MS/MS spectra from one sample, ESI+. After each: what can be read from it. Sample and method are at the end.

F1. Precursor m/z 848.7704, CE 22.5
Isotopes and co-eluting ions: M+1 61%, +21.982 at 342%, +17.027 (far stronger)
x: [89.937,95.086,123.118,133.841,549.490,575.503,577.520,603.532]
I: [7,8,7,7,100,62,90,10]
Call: [M+NH4]+ of TG 50:2, C53H98O6 (rule-based lipid annotation). Elutes at 14.8 min.
Fragment ions: m/z 95.086 C7H11+; m/z 123.118 C9H15+; m/z 549.490 C35H65O4+; m/z 575.503 C37H67O4+; m/z 577.520 C37H69O4+; m/z 603.532 C39H71O4+

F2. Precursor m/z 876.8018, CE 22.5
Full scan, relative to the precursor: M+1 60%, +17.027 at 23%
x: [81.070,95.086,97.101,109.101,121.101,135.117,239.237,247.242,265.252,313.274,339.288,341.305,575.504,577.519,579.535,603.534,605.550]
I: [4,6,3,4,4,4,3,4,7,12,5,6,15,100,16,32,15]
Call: triacylglycerol; TG 52:2; C55H102O6; [M+NH4]+. Elutes at 14.8 min.
Fragment ions: m/z 81.070 C6H9+; m/z 95.086 C7H11+; m/z 109.101 C8H13+; m/z 265.252 C18H33O+; m/z 313.274 C19H37O3+; m/z 339.288 C21H39O3+; m/z 341.305 C21H41O3+; m/z 575.504 C37H67O4+; m/z 577.519 C37H69O4+; m/z 579.535 C37H71O4+; m/z 603.534 C39H71O4+; m/z 605.550 C39H73O4+

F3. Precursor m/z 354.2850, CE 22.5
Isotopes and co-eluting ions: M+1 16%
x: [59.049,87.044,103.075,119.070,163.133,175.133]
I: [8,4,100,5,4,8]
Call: Likely formula C17H36O6 ([M+NH4]+, ion C17H40NO6+). Likely class: Organooxygen compounds. Elutes at 14.8 min.
Fragment ions: m/z 59.049 C3H7O+; m/z 103.075 C5H11O2+; m/z 119.070 C5H11O3+; m/z 163.133 C8H19O3+; m/z 175.133 C9H19O3+
Ranked candidates for C17H36O6 [M+NH4]+: CCCCOCCOCCOCOCCOCCOCCCC, p=0.24; something else, p=0.76

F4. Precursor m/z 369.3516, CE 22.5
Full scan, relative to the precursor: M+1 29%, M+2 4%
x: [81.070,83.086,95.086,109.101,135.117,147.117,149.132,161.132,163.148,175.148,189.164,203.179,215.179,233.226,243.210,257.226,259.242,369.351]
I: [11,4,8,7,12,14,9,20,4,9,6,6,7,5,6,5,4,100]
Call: Ion formula C27H45+; adduct and structure open. Likely class: Steroids and steroid derivatives. Elutes at 14.8 min.
Fragment ions: m/z 81.070 C6H9+; m/z 83.086 C6H11+; m/z 95.086 C7H11+; m/z 109.101 C8H13+; m/z 135.117 C10H15+; m/z 147.117 C11H15+; m/z 149.132 C11H17+; m/z 161.132 C12H17+; m/z 163.148 C12H19+; m/z 175.148 C13H19+; m/z 189.164 C14H21+; m/z 203.179 C15H23+; m/z 215.179 C16H23+; m/z 233.226 C17H29+; m/z 243.210 C18H27+; m/z 257.226 C19H29+; m/z 259.242 C19H31+; m/z 369.351 C27H45+ (precursor)

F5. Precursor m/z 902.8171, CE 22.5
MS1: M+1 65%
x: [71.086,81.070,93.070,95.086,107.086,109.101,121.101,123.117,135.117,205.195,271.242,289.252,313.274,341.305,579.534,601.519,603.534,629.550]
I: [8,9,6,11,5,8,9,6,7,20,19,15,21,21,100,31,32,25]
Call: Lipid: TG 54:3 (C57H104O6, [M+NH4]+). Sum composition; the individual chains are not resolved. Elutes at 14.8 min.
Fragment ions: m/z 71.086 C5H11+; m/z 81.070 C6H9+; m/z 93.070 C7H9+; m/z 95.086 C7H11+; m/z 107.086 C8H11+; m/z 109.101 C8H13+; m/z 121.101 C9H13+; m/z 123.117 C9H15+; m/z 135.117 C10H15+; m/z 205.195 C15H25+; m/z 271.242 C20H31+; m/z 289.252 C20H33O+; m/z 313.274 C19H37O3+; m/z 341.305 C21H41O3+; m/z 579.534 C37H71O4+; m/z 601.519 C39H69O4+; m/z 603.534 C39H71O4+; m/z 629.550 C41H73O4+

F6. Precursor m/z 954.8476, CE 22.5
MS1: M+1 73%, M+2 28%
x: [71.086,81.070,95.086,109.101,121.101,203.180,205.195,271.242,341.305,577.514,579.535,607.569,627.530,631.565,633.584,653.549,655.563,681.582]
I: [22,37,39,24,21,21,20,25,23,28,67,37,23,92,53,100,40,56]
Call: Ion formula C61H112NO6+; adduct and structure open. Likely class: Glycerolipids. Elutes at 14.8 min.
Fragment ions: m/z 71.086 C5H11+; m/z 81.070 C6H9+; m/z 95.086 C7H11+; m/z 109.101 C8H13+; m/z 121.101 C9H13+; m/z 203.180 C15H23+; m/z 205.195 C15H25+; m/z 271.242 C20H31+; m/z 341.305 C21H41O3+; m/z 579.535 C37H71O4+; m/z 631.565 C41H75O4+; m/z 633.584 C41H77O4+; m/z 653.549 C43H73O4+; m/z 655.563 C43H75O4+; m/z 681.582 C45H77O4+

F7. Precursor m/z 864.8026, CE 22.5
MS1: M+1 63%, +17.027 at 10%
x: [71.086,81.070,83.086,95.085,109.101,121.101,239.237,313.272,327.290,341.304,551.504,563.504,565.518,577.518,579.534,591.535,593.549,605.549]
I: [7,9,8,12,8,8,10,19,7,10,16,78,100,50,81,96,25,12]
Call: triacylglycerol; TG 51:1; C54H102O6; [M+NH4]+. Elutes at 14.9 min.
Fragment ions: m/z 71.086 C5H11+; m/z 81.070 C6H9+; m/z 83.086 C6H11+; m/z 95.085 C7H11+; m/z 109.101 C8H13+; m/z 121.101 C9H13+; m/z 239.237 C16H31O+; m/z 313.272 C19H37O3+; m/z 327.290 C20H39O3+; m/z 341.304 C21H41O3+; m/z 551.504 C35H67O4+; m/z 563.504 C36H67O4+; m/z 565.518 C36H69O4+; m/z 577.518 C37H69O4+; m/z 579.534 C37H71O4+; m/z 591.535 C38H71O4+; m/z 593.549 C38H73O4+; m/z 605.549 C39H73O4+

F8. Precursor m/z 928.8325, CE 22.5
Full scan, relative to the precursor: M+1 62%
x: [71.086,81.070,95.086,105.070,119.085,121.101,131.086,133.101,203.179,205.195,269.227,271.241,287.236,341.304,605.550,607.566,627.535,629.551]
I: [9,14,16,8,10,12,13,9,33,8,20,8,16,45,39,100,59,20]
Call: triacylglycerol; TG 56:4; C59H106O6; [M+NH4]+. Elutes at 14.9 min.
Fragment ions: m/z 71.086 C5H11+; m/z 81.070 C6H9+; m/z 95.086 C7H11+; m/z 105.070 C8H9+; m/z 119.085 C9H11+; m/z 121.101 C9H13+; m/z 131.086 C10H11+; m/z 133.101 C10H13+; m/z 203.179 C15H23+; m/z 205.195 C15H25+; m/z 269.227 C20H29+; m/z 271.241 C20H31+; m/z 287.236 C20H31O+; m/z 341.304 C21H41O3+; m/z 605.550 C39H73O4+; m/z 607.566 C39H75O4+; m/z 627.535 C41H71O4+; m/z 629.551 C41H73O4+

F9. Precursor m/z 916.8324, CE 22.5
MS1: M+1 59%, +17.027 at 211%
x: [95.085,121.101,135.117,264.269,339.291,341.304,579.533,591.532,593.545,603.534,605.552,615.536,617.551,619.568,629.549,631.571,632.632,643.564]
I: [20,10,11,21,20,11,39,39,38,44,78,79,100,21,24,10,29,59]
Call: Ion formula C58H110NO6+; adduct and structure open. Likely class: Glycerolipids. Elutes at 14.9 min.
Fragment ions: m/z 95.085 C7H11+; m/z 121.101 C9H13+; m/z 135.117 C10H15+; m/z 264.269 C18H34N+; m/z 339.291 C21H39O3+; m/z 341.304 C21H41O3+; m/z 579.533 C37H71O4+; m/z 591.532 C38H71O4+; m/z 603.534 C39H71O4+; m/z 605.552 C39H73O4+; m/z 615.536 C40H71O4+; m/z 617.551 C40H73O4+; m/z 619.568 C40H75O4+; m/z 629.549 C41H73O4+; m/z 632.632 C42H82NO2+; m/z 643.564 C42H75O4+

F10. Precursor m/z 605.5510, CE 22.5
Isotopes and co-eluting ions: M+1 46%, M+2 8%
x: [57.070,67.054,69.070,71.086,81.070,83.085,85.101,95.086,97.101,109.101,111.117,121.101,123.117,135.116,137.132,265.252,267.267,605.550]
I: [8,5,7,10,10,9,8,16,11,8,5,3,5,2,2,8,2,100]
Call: Ion formula C39H73O4+; adduct and structure open. Likely class: Glycerolipids. Possibly an in-source product of F8. Elutes at 14.9 min.
Fragment ions: m/z 57.070 C4H9+; m/z 67.054 C5H7+; m/z 69.070 C5H9+; m/z 71.086 C5H11+; m/z 81.070 C6H9+; m/z 83.085 C6H11+; m/z 85.101 C6H13+; m/z 95.086 C7H11+; m/z 97.101 C7H13+; m/z 109.101 C8H13+; m/z 111.117 C8H15+; m/z 121.101 C9H13+; m/z 123.117 C9H15+; m/z 135.116 C10H15+; m/z 137.132 C10H17+; m/z 265.252 C18H33O+; m/z 267.267 C18H35O+; m/z 605.550 C39H73O4+ (precursor)

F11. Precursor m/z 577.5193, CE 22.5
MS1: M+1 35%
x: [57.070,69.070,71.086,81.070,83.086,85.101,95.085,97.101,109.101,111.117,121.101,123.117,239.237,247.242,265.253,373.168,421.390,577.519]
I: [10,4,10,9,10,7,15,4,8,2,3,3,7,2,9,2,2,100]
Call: Ion formula C37H69O4+; adduct and structure open. Likely class: Glycerolipids. Elutes at 14.9 min.
Fragment ions: m/z 57.070 C4H9+; m/z 69.070 C5H9+; m/z 71.086 C5H11+; m/z 81.070 C6H9+; m/z 83.086 C6H11+; m/z 85.101 C6H13+; m/z 95.085 C7H11+; m/z 97.101 C7H13+; m/z 109.101 C8H13+; m/z 111.117 C8H15+; m/z 121.101 C9H13+; m/z 123.117 C9H15+; m/z 239.237 C16H31O+; m/z 247.242 C18H31+; m/z 265.253 C18H33O+; m/z 577.519 C37H69O4+ (precursor)

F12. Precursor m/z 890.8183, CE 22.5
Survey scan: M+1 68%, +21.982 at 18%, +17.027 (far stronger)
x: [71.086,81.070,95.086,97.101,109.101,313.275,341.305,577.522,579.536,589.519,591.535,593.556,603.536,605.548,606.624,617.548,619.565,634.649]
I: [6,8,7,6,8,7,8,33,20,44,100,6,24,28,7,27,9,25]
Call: Ion formula C56H108NO6+; adduct and structure open. Likely class: Glycerolipids. Elutes at 14.9 min.
Fragment ions: m/z 71.086 C5H11+; m/z 81.070 C6H9+; m/z 95.086 C7H11+; m/z 97.101 C7H13+; m/z 109.101 C8H13+; m/z 313.275 C19H37O3+; m/z 341.305 C21H41O3+; m/z 577.522 C37H69O4+; m/z 579.536 C37H71O4+; m/z 589.519 C38H69O4+; m/z 591.535 C38H71O4+; m/z 603.536 C39H71O4+; m/z 605.548 C39H73O4+; m/z 617.548 C40H73O4+; m/z 619.565 C40H75O4+; m/z 634.649 C42H84NO2+

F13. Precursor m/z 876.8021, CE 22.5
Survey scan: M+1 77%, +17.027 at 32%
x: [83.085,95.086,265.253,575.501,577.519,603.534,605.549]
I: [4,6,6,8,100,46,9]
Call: triacylglycerol; TG 52:2; C55H102O6; [M+NH4]+. Sum composition; the individual chains are not resolved. Elutes at 14.9 min.
Fragment ions: m/z 83.085 C6H11+; m/z 95.086 C7H11+; m/z 265.253 C18H33O+; m/z 575.501 C37H67O4+; m/z 577.519 C37H69O4+; m/z 603.534 C39H71O4+; m/z 605.549 C39H73O4+

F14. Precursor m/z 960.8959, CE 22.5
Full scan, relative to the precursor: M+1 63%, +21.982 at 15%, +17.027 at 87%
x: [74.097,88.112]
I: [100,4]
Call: Ion formula C61H118NO6+; adduct and structure open. Likely class: Glycerolipids. Elutes at 14.9 min.

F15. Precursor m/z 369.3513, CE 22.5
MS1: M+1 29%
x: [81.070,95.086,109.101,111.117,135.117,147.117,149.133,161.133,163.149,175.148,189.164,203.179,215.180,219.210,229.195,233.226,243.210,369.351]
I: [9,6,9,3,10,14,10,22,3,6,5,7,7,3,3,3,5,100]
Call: Ion formula C27H45+; adduct and structure open. Likely class: Steroids and steroid derivatives. Elutes at 15.0 min.
Fragment ions: m/z 81.070 C6H9+; m/z 95.086 C7H11+; m/z 109.101 C8H13+; m/z 111.117 C8H15+; m/z 135.117 C10H15+; m/z 147.117 C11H15+; m/z 149.133 C11H17+; m/z 161.133 C12H17+; m/z 163.149 C12H19+; m/z 175.148 C13H19+; m/z 189.164 C14H21+; m/z 203.179 C15H23+; m/z 215.180 C16H23+; m/z 219.210 C16H27+; m/z 229.195 C17H25+; m/z 233.226 C17H29+; m/z 243.210 C18H27+; m/z 369.351 C27H45+ (precursor)

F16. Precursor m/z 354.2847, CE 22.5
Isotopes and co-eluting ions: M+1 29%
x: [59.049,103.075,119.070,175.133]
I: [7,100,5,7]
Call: Likely formula C17H36O6 ([M+NH4]+, ion C17H40NO6+). Likely class: Organooxygen compounds. Elutes at 15.0 min.
Fragment ions: m/z 59.049 C3H7O+; m/z 103.075 C5H11O2+; m/z 119.070 C5H11O3+; m/z 175.133 C9H19O3+
Ranked candidates for C17H36O6 [M+NH4]+: CCCCOCCOCCOCOCCOCCOCCCC, p=0.24; something else, p=0.76

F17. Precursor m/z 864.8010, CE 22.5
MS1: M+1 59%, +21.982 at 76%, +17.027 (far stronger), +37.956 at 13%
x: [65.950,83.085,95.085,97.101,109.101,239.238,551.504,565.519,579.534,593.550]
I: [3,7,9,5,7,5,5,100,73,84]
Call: Likely formula C54H102O6 ([M+NH4]+, ion C54H106NO6+). Likely class: Glycerolipids. Elutes at 15.0 min.
Fragment ions: m/z 83.085 C6H11+; m/z 95.085 C7H11+; m/z 97.101 C7H13+; m/z 109.101 C8H13+; m/z 239.238 C16H31O+; m/z 551.504 C35H67O4+; m/z 565.519 C36H69O4+; m/z 579.534 C37H71O4+; m/z 593.550 C38H73O4+

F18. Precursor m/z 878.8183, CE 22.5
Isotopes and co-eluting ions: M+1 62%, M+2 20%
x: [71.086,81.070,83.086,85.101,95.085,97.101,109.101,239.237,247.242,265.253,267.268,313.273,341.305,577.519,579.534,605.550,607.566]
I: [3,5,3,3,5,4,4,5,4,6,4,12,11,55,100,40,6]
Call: [M+NH4]+ of TG 52:1, C55H104O6 (rule-based lipid annotation). Elutes at 15.0 min.
Fragment ions: m/z 81.070 C6H9+; m/z 95.085 C7H11+; m/z 239.237 C16H31O+; m/z 247.242 C18H31+; m/z 265.253 C18H33O+; m/z 313.273 C19H37O3+; m/z 341.305 C21H41O3+; m/z 577.519 C37H69O4+; m/z 579.534 C37H71O4+; m/z 605.550 C39H73O4+; m/z 607.566 C39H75O4+

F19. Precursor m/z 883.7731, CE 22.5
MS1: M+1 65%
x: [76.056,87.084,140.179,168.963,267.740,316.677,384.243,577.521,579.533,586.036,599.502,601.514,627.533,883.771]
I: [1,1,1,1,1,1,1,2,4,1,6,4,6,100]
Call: Likely formula C55H104O6 ([M+Na]+, ion C55H104NaO6+). Likely class: Glycerolipids. Elutes at 15.0 min.
Fragment ions: m/z 577.521 C37H69O4+; m/z 599.502 C37H68NaO4+; m/z 601.514 C37H70NaO4+; m/z 627.533 C39H72NaO4+; m/z 883.771 C55H104NaO6+ (precursor)

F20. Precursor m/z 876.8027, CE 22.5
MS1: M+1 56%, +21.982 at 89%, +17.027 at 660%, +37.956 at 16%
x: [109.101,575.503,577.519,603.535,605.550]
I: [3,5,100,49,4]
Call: Level 3: TG 52:2 | C55H102O6 | [M+NH4]+. Sum composition; the individual chains are not resolved. Elutes at 15.0 min.
Fragment ions: m/z 575.503 C37H67O4+; m/z 577.519 C37H69O4+; m/z 603.535 C39H71O4+

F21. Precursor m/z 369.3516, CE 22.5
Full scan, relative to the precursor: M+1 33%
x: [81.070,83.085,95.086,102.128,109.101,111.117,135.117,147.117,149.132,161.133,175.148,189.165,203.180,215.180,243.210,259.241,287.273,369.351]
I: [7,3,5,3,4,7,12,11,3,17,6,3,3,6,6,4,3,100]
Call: Ion formula C27H45+; adduct and structure open. Likely class: Steroids and steroid derivatives. Elutes at 15.1 min.
Fragment ions: m/z 81.070 C6H9+; m/z 83.085 C6H11+; m/z 95.086 C7H11+; m/z 109.101 C8H13+; m/z 111.117 C8H15+; m/z 135.117 C10H15+; m/z 147.117 C11H15+; m/z 149.132 C11H17+; m/z 161.133 C12H17+; m/z 175.148 C13H19+; m/z 203.180 C15H23+; m/z 215.180 C16H23+; m/z 243.210 C18H27+; m/z 259.241 C19H31+; m/z 287.273 C21H35+; m/z 369.351 C27H45+ (precursor)

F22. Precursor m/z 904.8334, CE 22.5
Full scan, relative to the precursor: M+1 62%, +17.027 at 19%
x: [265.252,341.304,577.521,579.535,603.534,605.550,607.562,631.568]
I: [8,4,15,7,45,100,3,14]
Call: triacylglycerol; TG 54:2; C57H106O6; [M+NH4]+. Elutes at 15.1 min.
Fragment ions: m/z 265.252 C18H33O+; m/z 341.304 C21H41O3+; m/z 577.521 C37H69O4+; m/z 579.535 C37H71O4+; m/z 603.534 C39H71O4+; m/z 605.550 C39H73O4+; m/z 631.568 C41H75O4+

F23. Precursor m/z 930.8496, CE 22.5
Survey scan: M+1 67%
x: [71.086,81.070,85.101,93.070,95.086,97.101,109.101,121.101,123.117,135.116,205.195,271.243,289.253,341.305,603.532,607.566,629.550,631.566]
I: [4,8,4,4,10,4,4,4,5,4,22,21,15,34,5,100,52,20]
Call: Level 3: TG 56:3 | C59H108O6 | [M+NH4]+. Sum composition; the individual chains are not resolved. Elutes at 15.1 min.
Fragment ions: m/z 71.086 C5H11+; m/z 81.070 C6H9+; m/z 85.101 C6H13+; m/z 93.070 C7H9+; m/z 95.086 C7H11+; m/z 109.101 C8H13+; m/z 121.101 C9H13+; m/z 123.117 C9H15+; m/z 135.116 C10H15+; m/z 205.195 C15H25+; m/z 271.243 C20H31+; m/z 289.253 C20H33O+; m/z 341.305 C21H41O3+; m/z 603.532 C39H71O4+; m/z 607.566 C39H75O4+; m/z 629.550 C41H73O4+; m/z 631.566 C41H75O4+

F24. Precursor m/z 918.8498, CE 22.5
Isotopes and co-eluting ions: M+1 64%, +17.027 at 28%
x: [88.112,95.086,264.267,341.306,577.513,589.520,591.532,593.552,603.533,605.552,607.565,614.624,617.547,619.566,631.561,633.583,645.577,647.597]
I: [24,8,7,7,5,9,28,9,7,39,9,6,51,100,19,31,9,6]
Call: Ion formula C58H112NO6+; adduct and structure open. Likely class: Glycerolipids. Elutes at 15.1 min.
Fragment ions: m/z 95.086 C7H11+; m/z 264.267 C18H34N+; m/z 341.306 C21H41O3+; m/z 589.520 C38H69O4+; m/z 591.532 C38H71O4+; m/z 593.552 C38H73O4+; m/z 603.533 C39H71O4+; m/z 605.552 C39H73O4+; m/z 607.565 C39H75O4+; m/z 614.624 C42H80NO+; m/z 617.547 C40H73O4+; m/z 619.566 C40H75O4+; m/z 633.583 C41H77O4+; m/z 647.597 C42H79O4+

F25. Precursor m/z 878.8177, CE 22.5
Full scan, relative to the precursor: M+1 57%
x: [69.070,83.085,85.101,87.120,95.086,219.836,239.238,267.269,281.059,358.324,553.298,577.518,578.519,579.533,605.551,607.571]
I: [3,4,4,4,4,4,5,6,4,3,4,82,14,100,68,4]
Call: Lipid: TG 52:1 (C55H104O6, [M+NH4]+). Elutes at 15.2 min.
Fragment ions: m/z 85.101 C6H13+; m/z 239.238 C16H31O+; m/z 267.269 C18H35O+; m/z 577.518 C37H69O4+; m/z 579.533 C37H71O4+; m/z 605.551 C39H73O4+

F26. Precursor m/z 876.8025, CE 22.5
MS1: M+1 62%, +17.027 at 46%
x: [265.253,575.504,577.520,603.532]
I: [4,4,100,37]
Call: triacylglycerol; TG 52:2; C55H102O6; [M+NH4]+. Sum composition; the individual chains are not resolved. Elutes at 15.2 min.
Fragment ions: m/z 575.504 C37H67O4+; m/z 577.520 C37H69O4+; m/z 603.532 C39H71O4+

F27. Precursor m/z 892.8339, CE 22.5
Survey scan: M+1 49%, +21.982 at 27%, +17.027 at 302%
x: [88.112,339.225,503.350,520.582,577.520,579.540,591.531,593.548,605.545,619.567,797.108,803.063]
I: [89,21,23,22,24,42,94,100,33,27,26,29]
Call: Ion formula C56H110NO6+; adduct and structure open. Likely class: Glycerolipids. Elutes at 15.2 min.
Fragment ions: m/z 520.582 C36H74N+; m/z 577.520 C37H69O4+; m/z 591.531 C38H71O4+; m/z 593.548 C38H73O4+; m/z 619.567 C40H75O4+

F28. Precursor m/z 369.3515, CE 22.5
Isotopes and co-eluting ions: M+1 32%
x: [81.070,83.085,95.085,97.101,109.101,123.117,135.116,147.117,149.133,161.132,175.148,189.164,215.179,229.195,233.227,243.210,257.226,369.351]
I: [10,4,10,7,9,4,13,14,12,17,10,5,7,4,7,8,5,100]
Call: Ion formula C27H45+; adduct and structure open. Likely class: Steroids and steroid derivatives. May be an in-source fragment. Elutes at 15.2 min.
Fragment ions: m/z 81.070 C6H9+; m/z 83.085 C6H11+; m/z 95.085 C7H11+; m/z 97.101 C7H13+; m/z 109.101 C8H13+; m/z 123.117 C9H15+; m/z 135.116 C10H15+; m/z 147.117 C11H15+; m/z 149.133 C11H17+; m/z 161.132 C12H17+; m/z 175.148 C13H19+; m/z 189.164 C14H21+; m/z 215.179 C16H23+; m/z 229.195 C17H25+; m/z 233.227 C17H29+; m/z 243.210 C18H27+; m/z 257.226 C19H29+; m/z 369.351 C27H45+ (precursor)

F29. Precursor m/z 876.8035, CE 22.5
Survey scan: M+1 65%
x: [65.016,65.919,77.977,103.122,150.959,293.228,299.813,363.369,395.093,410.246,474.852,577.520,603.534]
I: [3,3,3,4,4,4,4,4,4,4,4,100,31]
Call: [M+NH4]+ of TG 52:2, C55H102O6 (rule-based lipid annotation). Elutes at 15.3 min.
Fragment ions: m/z 577.520 C37H69O4+; m/z 603.534 C39H71O4+

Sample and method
Source: Homo sapiens
Mass spectrometer: Thermo Q Exactive Orbitrap
Sample: material: HepG2 cells; strain: HepG2; treatment: desaturase inhibitor; time: 24 h; method: Reversed phase; Acquity CSH C18 (100 x 2.1mm, 1.7um)
Study: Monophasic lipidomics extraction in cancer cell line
